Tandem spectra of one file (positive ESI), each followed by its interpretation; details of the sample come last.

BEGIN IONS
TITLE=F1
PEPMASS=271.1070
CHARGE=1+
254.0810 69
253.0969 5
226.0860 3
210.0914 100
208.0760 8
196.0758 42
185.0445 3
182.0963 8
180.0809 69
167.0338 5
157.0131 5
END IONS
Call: [M+H]+ of C15H14N2O3. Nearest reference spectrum 10,11-Dihydro-10,11-dihydroxycarbamazepine, NC(=O)N1c2ccccc2C(O)C(O)c2ccccc21; the fit is partial, so an isomer is as likely. Observed at 14.0 min.
Fragment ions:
180.0809 = C13H10N+
182.0963 = C13H12N+
208.0760 = C14H10NO+
210.0914 = C14H12NO+
253.0969 = C15H13N2O2+
254.0810 = C15H12NO3+

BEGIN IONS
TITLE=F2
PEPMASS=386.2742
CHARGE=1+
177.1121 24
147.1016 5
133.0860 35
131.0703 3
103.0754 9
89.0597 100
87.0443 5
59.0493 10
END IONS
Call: C17H40NO8+; most likely C17H36O8 as [M+NH4]+. No structure assigned. Class: Organooxygen compounds. Observed at 14.0 min.
Fragment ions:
59.0493 = C3H7O+
87.0443 = C4H7O2+
89.0597 = C4H9O2+
103.0754 = C5H11O2+
133.0860 = C6H13O3+
147.1016 = C7H15O3+
177.1121 = C8H17O4+
Possible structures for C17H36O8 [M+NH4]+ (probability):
CC(O)COC(C)COC(C)COCCOCCOCCOCCO (in silico) (0.07)
CC(CO)OCC(C)OCC(C)OCCOCCOCCOCCO (in silico) (0.06)
not listed (0.87)

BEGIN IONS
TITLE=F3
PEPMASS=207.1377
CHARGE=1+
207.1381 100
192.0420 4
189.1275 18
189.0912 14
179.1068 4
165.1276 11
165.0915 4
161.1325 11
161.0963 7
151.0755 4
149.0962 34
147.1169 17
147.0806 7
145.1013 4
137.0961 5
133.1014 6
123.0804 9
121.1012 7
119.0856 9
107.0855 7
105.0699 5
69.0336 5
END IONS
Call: Ion formula C13H19O2+; adduct and structure open. May be an in-source fragment. Observed at 14.0 min.
Fragment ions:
69.0336 = C4H5O+
105.0699 = C8H9+
107.0855 = C8H11+
119.0856 = C9H11+
121.1012 = C9H13+
123.0804 = C8H11O+
133.1014 = C10H13+
137.0961 = C9H13O+
145.1013 = C11H13+
147.0806 = C10H11O+
147.1169 = C11H15+
149.0962 = C10H13O+
151.0755 = C9H11O2+
161.0963 = C11H13O+
161.1325 = C12H17+
165.0915 = C10H13O2+
165.1276 = C11H17O+
179.1068 = C11H15O2+
189.1275 = C13H17O+
207.1381 = C13H19O2+ precursor

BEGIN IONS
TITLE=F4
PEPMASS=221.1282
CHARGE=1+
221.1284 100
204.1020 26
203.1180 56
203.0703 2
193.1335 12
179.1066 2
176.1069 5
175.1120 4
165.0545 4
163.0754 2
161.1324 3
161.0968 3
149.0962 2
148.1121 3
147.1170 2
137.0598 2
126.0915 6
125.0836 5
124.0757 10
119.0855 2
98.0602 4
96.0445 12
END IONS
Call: C12H17N2O2+; most likely C12H16N2O2 as [M+H]+. No structure assigned. Observed at 14.1 min.
Fragment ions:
96.0445 = C5H6NO+
98.0602 = C5H8NO+
124.0757 = C7H10NO+
126.0915 = C7H12NO+
148.1121 = C10H14N+
161.0968 = C11H13O+
163.0754 = C10H11O2+
176.1069 = C11H14NO+
179.1066 = C11H15O2+
193.1335 = C11H17N2O+
203.1180 = C12H15N2O+
204.1020 = C12H14NO2+
221.1284 = C12H17N2O2+ precursor

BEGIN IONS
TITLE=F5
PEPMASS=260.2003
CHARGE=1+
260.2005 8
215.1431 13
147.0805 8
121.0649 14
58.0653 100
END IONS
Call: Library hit: Venlafaxine; C17H27NO2; [M+H-H2O]+; COc1ccc(C(CN(C)C)C2(O)CCCCC2)cc1. Observed at 14.1 min.
Fragment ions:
58.0653 = C3H8N+ dimethyliminium
121.0649 = C8H9O+
147.0805 = C10H11O+
215.1431 = C15H19O+
260.2005 = C17H26NO+ precursor

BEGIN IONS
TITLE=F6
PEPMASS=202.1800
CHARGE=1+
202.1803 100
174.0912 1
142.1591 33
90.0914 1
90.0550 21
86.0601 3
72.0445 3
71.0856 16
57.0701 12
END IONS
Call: C11H24NO2+; most likely C11H23NO2 as [M+H]+. No structure assigned. Class: Carboxylic acids and derivatives. Observed at 14.1 min.
Fragment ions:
57.0701 = C4H9+
71.0856 = C5H11+
72.0445 = C3H6NO+
86.0601 = C4H8NO+
90.0550 = C3H8NO2+
90.0914 = C4H12NO+
142.1591 = C9H20N+
202.1803 = C11H24NO2+ precursor

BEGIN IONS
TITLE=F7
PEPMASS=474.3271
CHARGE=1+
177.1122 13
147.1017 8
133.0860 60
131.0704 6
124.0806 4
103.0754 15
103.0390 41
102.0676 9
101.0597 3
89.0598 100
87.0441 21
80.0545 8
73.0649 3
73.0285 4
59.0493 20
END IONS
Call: C21H48NO10+; most likely C21H44O10 as [M+NH4]+. No structure assigned. Class: Organooxygen compounds. Observed at 14.1 min.
Fragment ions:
59.0493 = C3H7O+
73.0285 = C3H5O2+
87.0441 = C4H7O2+
89.0598 = C4H9O2+
103.0390 = C4H7O3+
103.0754 = C5H11O2+
131.0704 = C6H11O3+
133.0860 = C6H13O3+
147.1017 = C7H15O3+
177.1122 = C8H17O4+
Possible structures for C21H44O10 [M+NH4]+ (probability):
CCOCCOCCOCCOCCOCCOCCOCCOCCOCCOC (0.12)
not listed (0.88)

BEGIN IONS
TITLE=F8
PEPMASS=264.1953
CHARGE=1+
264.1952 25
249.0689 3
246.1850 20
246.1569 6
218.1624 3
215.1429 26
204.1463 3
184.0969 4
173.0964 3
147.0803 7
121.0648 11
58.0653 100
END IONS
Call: Ion formula C16H26NO2+; adduct and structure open. Observed at 14.2 min.
Fragment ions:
58.0653 = C3H8N+
121.0648 = C8H9O+
147.0803 = C10H11O+
215.1429 = C15H19O+
246.1850 = C16H24NO+
264.1952 = C16H26NO2+ precursor

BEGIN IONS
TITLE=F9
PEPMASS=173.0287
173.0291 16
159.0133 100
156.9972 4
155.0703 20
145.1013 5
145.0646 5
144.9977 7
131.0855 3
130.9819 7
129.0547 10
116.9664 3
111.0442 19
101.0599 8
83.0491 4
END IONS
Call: Not annotated. Observed at 14.2 min.

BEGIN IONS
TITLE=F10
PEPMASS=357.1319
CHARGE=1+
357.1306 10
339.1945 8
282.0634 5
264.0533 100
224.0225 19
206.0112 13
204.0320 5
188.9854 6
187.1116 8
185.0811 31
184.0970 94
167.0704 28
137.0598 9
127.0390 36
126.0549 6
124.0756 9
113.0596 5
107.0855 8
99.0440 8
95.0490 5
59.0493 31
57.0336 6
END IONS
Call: Putatively topiramate (C12H21NO8S, [M+NH4]+): CC1(C)OC2COC3(COS(N)(=O)=O)OC(C)(C)OC3C2O1 A positional isomer or stereoisomer could give the same spectrum. (Organoheterocyclic compounds / Dioxolopyrans). Observed at 14.2 min.
Fragment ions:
57.0336 = C3H5O+
59.0493 = C3H7O+
95.0490 = C6H7O+
99.0440 = C5H7O2+
113.0596 = C6H9O2+
124.0756 = C7H10NO+
126.0549 = C6H8NO2+
127.0390 = C6H7O3+
137.0598 = C8H9O2+
167.0704 = C9H11O3+
184.0970 = C9H14NO3+
185.0811 = C9H13O4+
188.9854 = C6H5O5S+
224.0225 = C6H10NO6S+
264.0533 = C9H14NO6S+
282.0634 = C9H16NO7S+
357.1306 = C12H25N2O8S+ precursor

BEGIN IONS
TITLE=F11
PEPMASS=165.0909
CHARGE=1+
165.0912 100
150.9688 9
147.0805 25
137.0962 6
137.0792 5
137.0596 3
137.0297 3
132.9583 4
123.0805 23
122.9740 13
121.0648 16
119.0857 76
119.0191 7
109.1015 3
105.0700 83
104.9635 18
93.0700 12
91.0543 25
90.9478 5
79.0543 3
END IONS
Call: Ion formula C10H13O2+; adduct and structure open. Observed at 14.3 min.
Fragment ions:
91.0543 = C7H7+
93.0700 = C7H9+
105.0700 = C8H9+
119.0857 = C9H11+
121.0648 = C8H9O+
123.0805 = C8H11O+
137.0962 = C9H13O+
147.0805 = C10H11O+
165.0912 = C10H13O2+ precursor

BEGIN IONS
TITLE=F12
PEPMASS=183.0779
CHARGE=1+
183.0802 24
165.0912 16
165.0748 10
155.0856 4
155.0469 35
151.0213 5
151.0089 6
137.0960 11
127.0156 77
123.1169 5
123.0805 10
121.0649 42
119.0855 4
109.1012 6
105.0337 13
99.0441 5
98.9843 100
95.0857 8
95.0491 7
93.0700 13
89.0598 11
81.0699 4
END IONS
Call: Ion formula C11H12NaO+; adduct and structure open. Another ion of the same compound would help confirm this. Observed at 14.3 min.
Fragment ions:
81.0699 = C6H9+
93.0700 = C7H9+
95.0491 = C6H7O+
95.0857 = C7H11+
105.0337 = C7H5O+
119.0855 = C9H11+
121.0649 = C8H9O+
123.0805 = C8H11O+
127.0156 = C7H4NaO+
155.0469 = C9H8NaO+
183.0802 = C11H12NaO+ precursor

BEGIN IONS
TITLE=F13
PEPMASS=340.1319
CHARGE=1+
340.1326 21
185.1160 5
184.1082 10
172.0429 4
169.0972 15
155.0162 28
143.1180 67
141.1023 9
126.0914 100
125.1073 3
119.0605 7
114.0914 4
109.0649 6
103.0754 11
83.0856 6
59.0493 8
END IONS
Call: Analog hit: Gliclazide | Cc1ccc(S(=O)(=O)NC(=O)NN2CC3CCCC3C2)cc1 | [M+H]+ | delta +15.9949 | +O. (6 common, 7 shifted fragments) Likely C15H21N3O4S, observed as [M+H]+. The formula is firmer than the structure. Observed at 14.3 min.
Fragment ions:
83.0856 = C6H11+
109.0649 = C7H9O+
119.0605 = C7H7N2+
125.1073 = C7H13N2+
126.0914 = C7H12NO+
141.1023 = C7H13N2O+
143.1180 = C7H15N2O+
155.0162 = C7H7O2S+
169.0972 = C8H13N2O2+
172.0429 = C7H10NO2S+
184.1082 = C8H14N3O2+
340.1326 = C15H22N3O4S+ precursor

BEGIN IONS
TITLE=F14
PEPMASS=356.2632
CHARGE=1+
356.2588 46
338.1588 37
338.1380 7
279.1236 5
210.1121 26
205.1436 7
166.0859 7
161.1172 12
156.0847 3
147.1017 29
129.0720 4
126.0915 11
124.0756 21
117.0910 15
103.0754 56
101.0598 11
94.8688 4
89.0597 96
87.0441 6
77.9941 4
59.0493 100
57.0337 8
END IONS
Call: Ion formula C16H38NO7+; adduct and structure open. Observed at 14.4 min.
Fragment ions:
57.0337 = C3H5O+
59.0493 = C3H7O+
87.0441 = C4H7O2+
89.0597 = C4H9O2+
101.0598 = C5H9O2+
103.0754 = C5H11O2+
117.0910 = C6H13O2+
147.1017 = C7H15O3+
161.1172 = C8H17O3+
166.0859 = C9H12NO2+

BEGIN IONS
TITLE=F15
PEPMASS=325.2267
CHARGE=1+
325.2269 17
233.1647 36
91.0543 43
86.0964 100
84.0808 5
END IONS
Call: C21H29N2O, seen as [M]+; assigned to Denatonium, CC[N+](CC)(CC(=O)Nc1c(C)cccc1C)Cc1ccccc1. Class: Carboxylic acids and derivatives. Observed at 14.4 min.
Fragment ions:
84.0808 = C5H10N+
86.0964 = C5H12N+
91.0543 = C7H7+ benzyl/tropylium
233.1647 = C14H21N2O+
325.2269 = C21H29N2O+ precursor
Possible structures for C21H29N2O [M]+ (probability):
Denatonium, CC[N+](CC)(CC(=O)Nc1c(C)cccc1C)Cc1ccccc1 (0.90)
not listed (0.10)

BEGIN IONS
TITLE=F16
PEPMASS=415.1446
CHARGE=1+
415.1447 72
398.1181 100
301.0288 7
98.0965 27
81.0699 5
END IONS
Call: C17H20F6N2O3, seen as [M+H]+; assigned to flecainide, O=C(NCC1CCCCN1)c1cc(OCC(F)(F)F)ccc1OCC(F)(F)F. Class: Benzene and substituted derivatives. Observed at 14.4 min.
Fragment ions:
81.0699 = C6H9+
98.0965 = C6H12N+
301.0288 = C11H7F6O3+
398.1181 = C17H18F6NO3+
415.1447 = C17H21F6N2O3+ precursor
Possible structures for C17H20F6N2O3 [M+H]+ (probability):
flecainide, O=C(NCC1CCCCN1)c1cc(OCC(F)(F)F)ccc1OCC(F)(F)F (0.95)
not listed (0.05)

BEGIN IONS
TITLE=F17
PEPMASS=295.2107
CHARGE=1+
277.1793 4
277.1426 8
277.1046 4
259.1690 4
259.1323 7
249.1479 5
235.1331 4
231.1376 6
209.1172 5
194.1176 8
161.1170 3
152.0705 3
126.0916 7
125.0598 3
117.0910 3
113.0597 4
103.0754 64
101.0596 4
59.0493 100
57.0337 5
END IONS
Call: C14H31O6+; most likely C14H30O6 as [M+H]+. No structure assigned. Observed at 14.5 min.
Fragment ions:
57.0337 = C3H5O+
59.0493 = C3H7O+
103.0754 = C5H11O2+
Possible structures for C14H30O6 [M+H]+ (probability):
CC(O)COC(C)COC(C)COC(C)COCCO (in silico) (0.13)
not listed (0.87)

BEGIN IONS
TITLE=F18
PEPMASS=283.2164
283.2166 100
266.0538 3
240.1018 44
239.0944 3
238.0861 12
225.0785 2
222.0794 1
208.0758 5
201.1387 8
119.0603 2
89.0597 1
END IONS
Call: Unknown. Observed at 14.5 min.

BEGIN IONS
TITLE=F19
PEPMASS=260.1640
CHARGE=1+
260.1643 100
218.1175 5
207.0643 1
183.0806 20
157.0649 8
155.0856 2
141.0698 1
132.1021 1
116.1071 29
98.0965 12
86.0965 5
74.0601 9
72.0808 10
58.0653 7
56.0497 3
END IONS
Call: C16H22NO2+; most likely C16H21NO2 as [M+H]+. No structure assigned. Class: Naphthalenes. Observed at 14.5 min.
Fragment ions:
56.0497 = C3H6N+
58.0653 = C3H8N+
72.0808 = C4H10N+
74.0601 = C3H8NO+
86.0965 = C5H12N+
98.0965 = C6H12N+
116.1071 = C6H14NO+
132.1021 = C6H14NO2+
141.0698 = C11H9+
155.0856 = C12H11+
157.0649 = C11H9O+
183.0806 = C13H11O+
218.1175 = C13H16NO2+
260.1643 = C16H22NO2+ precursor

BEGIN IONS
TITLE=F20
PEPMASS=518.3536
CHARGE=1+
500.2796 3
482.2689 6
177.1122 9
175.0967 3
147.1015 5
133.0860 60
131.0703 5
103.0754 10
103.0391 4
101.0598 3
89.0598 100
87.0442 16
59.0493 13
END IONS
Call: C23H52NO11+; most likely C23H48O11 as [M+NH4]+. No structure assigned. Class: Organooxygen compounds. Observed at 14.5 min.
Fragment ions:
59.0493 = C3H7O+
87.0442 = C4H7O2+
89.0598 = C4H9O2+
103.0754 = C5H11O2+
131.0703 = C6H11O3+
133.0860 = C6H13O3+
147.1015 = C7H15O3+
177.1122 = C8H17O4+

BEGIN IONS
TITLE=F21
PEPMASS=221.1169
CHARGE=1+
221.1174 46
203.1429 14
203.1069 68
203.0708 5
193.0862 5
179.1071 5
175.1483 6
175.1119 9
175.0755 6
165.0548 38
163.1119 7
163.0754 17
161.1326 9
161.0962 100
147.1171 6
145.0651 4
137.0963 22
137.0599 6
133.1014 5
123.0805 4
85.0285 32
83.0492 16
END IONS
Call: Ion formula C13H17O3+; adduct and structure open. Observed at 14.5 min.
Fragment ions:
83.0492 = C5H7O+
85.0285 = C4H5O2+
123.0805 = C8H11O+
133.1014 = C10H13+
137.0599 = C8H9O2+
137.0963 = C9H13O+
147.1171 = C11H15+
161.0962 = C11H13O+
163.0754 = C10H11O2+
163.1119 = C11H15O+
165.0548 = C9H9O3+
175.0755 = C11H11O2+
175.1119 = C12H15O+
179.1071 = C11H15O2+
193.0862 = C11H13O3+
203.1069 = C13H15O2+
221.1174 = C13H17O3+ precursor

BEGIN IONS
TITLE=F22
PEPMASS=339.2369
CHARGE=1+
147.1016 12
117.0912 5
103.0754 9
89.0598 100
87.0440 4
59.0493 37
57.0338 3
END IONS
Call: C16H35O7+; most likely C16H34O7 as [M+H]+. No structure assigned. Class: Organooxygen compounds. Observed at 14.6 min.
Fragment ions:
59.0493 = C3H7O+
89.0598 = C4H9O2+
103.0754 = C5H11O2+
117.0912 = C6H13O2+
147.1016 = C7H15O3+

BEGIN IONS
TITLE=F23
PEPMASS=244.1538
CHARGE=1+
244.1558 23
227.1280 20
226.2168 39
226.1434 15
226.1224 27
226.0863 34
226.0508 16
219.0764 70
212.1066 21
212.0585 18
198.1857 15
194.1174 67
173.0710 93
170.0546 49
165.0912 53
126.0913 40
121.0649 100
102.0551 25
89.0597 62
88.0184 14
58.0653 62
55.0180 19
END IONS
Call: Ion formula C12H22NO4+; adduct and structure open. Observed at 14.6 min.
Fragment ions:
55.0180 = C3H3O+
58.0653 = C3H8N+
89.0597 = C4H9O2+
102.0551 = C4H8NO2+
121.0649 = C8H9O+
126.0913 = C7H12NO+
165.0912 = C10H13O2+
194.1174 = C11H16NO2+
226.1434 = C12H20NO3+
227.1280 = C12H19O4+
244.1558 = C12H22NO4+ precursor

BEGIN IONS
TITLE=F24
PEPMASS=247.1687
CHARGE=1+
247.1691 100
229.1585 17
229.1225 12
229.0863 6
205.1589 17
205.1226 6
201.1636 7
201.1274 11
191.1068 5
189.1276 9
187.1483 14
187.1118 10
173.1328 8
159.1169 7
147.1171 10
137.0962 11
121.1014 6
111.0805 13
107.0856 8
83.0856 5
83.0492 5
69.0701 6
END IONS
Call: Ion formula C16H23O2+; adduct and structure open. Observed at 14.6 min.
Fragment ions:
69.0701 = C5H9+
83.0492 = C5H7O+
83.0856 = C6H11+
107.0856 = C8H11+
111.0805 = C7H11O+
121.1014 = C9H13+
137.0962 = C9H13O+
147.1171 = C11H15+
159.1169 = C12H15+
173.1328 = C13H17+
187.1118 = C13H15O+
187.1483 = C14H19+
189.1276 = C13H17O+
191.1068 = C12H15O2+
201.1274 = C14H17O+
201.1636 = C15H21+
205.1226 = C13H17O2+
205.1589 = C14H21O+
229.1585 = C16H21O+
247.1691 = C16H23O2+ precursor

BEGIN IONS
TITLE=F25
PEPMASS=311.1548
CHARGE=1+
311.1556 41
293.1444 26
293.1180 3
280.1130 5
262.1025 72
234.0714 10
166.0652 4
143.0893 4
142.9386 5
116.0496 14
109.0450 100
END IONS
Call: Formula C19H19FN2O, ion [M+H]+. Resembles N-desmethyl-citalopram (CNCCCC1(c2ccc(F)cc2)OCc2cc(C#N)ccc21) but not peak for peak; possibly an isomer. Observed at 14.6 min.
Fragment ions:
109.0450 = C7H6F+
166.0652 = C12H8N+
234.0714 = C16H9FN+
262.1025 = C18H13FN+
293.1444 = C19H18FN2+
311.1556 = C19H20FN2O+ precursor

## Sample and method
Mass spectrometer: Q Exactive HF
Setting: river, Luxembourg monitoring
Method: LC-HRMS Q Exactive HF, positive mode
Material: river surface water
Extract: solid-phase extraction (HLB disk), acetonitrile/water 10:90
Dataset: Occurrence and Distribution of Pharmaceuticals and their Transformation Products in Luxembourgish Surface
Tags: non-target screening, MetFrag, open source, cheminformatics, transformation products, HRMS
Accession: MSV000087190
